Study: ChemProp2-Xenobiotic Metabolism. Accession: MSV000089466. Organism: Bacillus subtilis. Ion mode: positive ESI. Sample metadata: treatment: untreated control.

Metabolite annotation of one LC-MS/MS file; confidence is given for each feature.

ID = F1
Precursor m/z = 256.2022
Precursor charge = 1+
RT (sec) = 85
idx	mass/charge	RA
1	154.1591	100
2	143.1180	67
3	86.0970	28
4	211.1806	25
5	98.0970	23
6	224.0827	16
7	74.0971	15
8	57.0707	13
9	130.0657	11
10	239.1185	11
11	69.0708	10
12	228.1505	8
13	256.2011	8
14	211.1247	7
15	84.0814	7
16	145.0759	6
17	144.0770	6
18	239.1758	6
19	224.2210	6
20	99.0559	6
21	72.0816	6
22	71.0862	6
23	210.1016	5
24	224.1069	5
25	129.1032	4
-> Composition C13H26N3O2+; not identified further. Likely class: Carboxylic acids and derivatives. (p = 0.93).
Peaks: 256.2011: precursor; 239.1758: C13H23N2O2+; 211.1806: C12H23N2O+; 154.1591: C10H20N+; 144.0770: C5H10N3O2+; 143.1180: C7H15N2O+; 130.0657: C9H8N+; 129.1032: C6H13N2O+; 99.0559: C4H7N2O+; 98.0970: C6H12N+; 86.0970: C5H12N+; 84.0814: C5H10N+; 74.0971: C4H12N+; 72.0816: C4H10N+; 71.0862: C5H11+; 69.0708: C5H9+; 57.0707: C4H9+

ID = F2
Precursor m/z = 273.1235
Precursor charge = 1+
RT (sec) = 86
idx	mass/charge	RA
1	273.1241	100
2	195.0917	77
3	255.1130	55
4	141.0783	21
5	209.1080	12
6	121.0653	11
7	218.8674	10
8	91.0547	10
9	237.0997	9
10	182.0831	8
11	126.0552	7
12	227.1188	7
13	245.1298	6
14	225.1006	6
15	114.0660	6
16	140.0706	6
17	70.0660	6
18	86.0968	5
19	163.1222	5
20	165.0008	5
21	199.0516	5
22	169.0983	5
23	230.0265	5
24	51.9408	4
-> Ion formula probably C15H17N2O3+. (p = 0.61).
Peaks: 273.1241: precursor; 255.1130: C15H15N2O2+; 245.1298: C14H17N2O2+; 227.1188: C14H15N2O+; 209.1080: C14H13N2+; 195.0917: C13H11N2+; 169.0983: C8H13N2O2+; 140.0706: C7H10NO2+; 126.0552: C6H8NO2+; 121.0653: C8H9O+; 91.0547: C7H7+; 86.0968: C5H12N+; 70.0660: C4H8N+
Possible structures for C15H16N2O3 [M+H]+ (probability): 4-(9H-Pyrido[3,4-b]indol-1-yl)-1,2,4-butanetriol, OCC(O)CC(O)c1nccc2c1[nH]c1ccccc12, p=0.41; other, p=0.59

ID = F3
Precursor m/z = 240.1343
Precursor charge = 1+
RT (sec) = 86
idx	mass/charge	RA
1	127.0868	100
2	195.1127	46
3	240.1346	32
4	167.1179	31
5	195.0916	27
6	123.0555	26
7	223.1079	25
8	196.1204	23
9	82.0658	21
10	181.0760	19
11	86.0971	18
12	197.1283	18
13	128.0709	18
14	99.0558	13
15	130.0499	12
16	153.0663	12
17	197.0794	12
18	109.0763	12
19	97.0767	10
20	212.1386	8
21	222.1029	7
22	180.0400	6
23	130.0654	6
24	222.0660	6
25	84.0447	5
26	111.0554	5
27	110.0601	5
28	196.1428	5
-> Ion formula probably C11H18N3O3+. (p = 0.79).
Peaks: 240.1346: precursor; 223.1079: C11H15N2O3+; 197.1283: C10H17N2O2+; 197.0794: C8H11N3O3+•; 196.1204: C10H16N2O2+•; 195.1127: C10H15N2O2+; 167.1179: C9H15N2O+; 153.0663: C7H9N2O2+; 130.0654: C9H8N+; 130.0499: C5H8NO3+; 128.0709: C6H10NO2+; 127.0868: C6H11N2O+; 123.0555: C6H7N2O+; 111.0554: C5H7N2O+; 110.0601: C6H8NO+; 109.0763: C6H9N2+; 99.0558: C4H7N2O+; 97.0767: C5H9N2+; 86.0971: C5H12N+; 84.0447: C4H6NO+; 82.0658: C5H8N+

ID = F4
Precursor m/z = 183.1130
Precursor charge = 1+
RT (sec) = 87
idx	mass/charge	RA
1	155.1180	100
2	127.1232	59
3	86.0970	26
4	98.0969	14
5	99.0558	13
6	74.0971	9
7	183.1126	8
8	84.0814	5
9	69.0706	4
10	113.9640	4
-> Composition C9H15N2O2+; not identified further. Likely class: Carboxylic acids and derivatives. (p = 0.97).
Peaks: 183.1126: precursor; 155.1180: C8H15N2O+; 127.1232: C7H15N2+; 99.0558: C4H7N2O+; 98.0969: C6H12N+; 86.0970: C5H12N+; 84.0814: C5H10N+; 74.0971: C4H12N+; 69.0706: C5H9+
Possible structures for C9H14N2O2 [M+H]+ (probability): Cyclo(dehydroala-Leu), C=C1NC(=O)C(CC(C)C)NC1=O, p=0.22; Cyclo-(dehydroAla-Ile), C=C1NC(=O)C(C(C)CC)NC1=O, p=0.04; other, p=0.74

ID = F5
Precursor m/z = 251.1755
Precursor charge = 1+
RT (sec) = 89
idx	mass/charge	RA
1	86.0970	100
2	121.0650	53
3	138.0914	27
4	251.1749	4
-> Ion C14H23N2O2+, likely [M+H]+ of C14H22N2O2; structure open. Likely class: Carboxylic acids and derivatives. (p = 1.00).
Peaks: 251.1749: precursor; 138.0914: C8H12NO+; 121.0650: C8H9O+; 86.0970: C5H12N+
